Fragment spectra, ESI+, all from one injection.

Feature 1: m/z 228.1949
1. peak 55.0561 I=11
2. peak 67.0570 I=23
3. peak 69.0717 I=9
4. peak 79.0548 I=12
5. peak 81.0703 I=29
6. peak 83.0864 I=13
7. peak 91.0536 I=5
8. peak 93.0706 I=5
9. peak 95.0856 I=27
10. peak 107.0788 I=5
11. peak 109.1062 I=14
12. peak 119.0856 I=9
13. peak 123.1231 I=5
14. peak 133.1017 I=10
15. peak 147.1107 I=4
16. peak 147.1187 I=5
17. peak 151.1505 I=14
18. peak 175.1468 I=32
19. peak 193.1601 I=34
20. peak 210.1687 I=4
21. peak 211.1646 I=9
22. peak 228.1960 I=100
Fragments: 193.1601 C13H21O+, 133.1017 C10H13+, 95.0856 C7H11+, 83.0864 C6H11+, 81.0703 C6H9+, 79.0548 C6H7+. The ion is C13H26NO2+. Likely class: Fatty Acyls. tR 32 s.

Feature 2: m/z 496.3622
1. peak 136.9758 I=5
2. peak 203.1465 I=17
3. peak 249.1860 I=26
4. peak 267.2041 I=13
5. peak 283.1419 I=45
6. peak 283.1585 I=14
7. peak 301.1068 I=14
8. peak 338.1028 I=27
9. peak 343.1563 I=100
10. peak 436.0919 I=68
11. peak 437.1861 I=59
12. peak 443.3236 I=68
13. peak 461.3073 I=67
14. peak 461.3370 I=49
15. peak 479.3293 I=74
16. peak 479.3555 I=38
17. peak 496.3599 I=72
No annotation. tR 36 s.

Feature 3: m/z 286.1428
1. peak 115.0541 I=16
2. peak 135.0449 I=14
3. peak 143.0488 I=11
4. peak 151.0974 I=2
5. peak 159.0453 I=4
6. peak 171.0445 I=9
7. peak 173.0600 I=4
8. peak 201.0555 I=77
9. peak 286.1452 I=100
The precursor loses C5H11N (piperidine) to 201.0555. Piperine, C17H19NO3, [M+H]+, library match (level 2). SMILES O=C(C=CC=Cc1ccc2c(c1)OCO2)N1CCCCC1. Belongs to Alkaloids and derivatives. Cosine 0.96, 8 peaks. tR 37 s.

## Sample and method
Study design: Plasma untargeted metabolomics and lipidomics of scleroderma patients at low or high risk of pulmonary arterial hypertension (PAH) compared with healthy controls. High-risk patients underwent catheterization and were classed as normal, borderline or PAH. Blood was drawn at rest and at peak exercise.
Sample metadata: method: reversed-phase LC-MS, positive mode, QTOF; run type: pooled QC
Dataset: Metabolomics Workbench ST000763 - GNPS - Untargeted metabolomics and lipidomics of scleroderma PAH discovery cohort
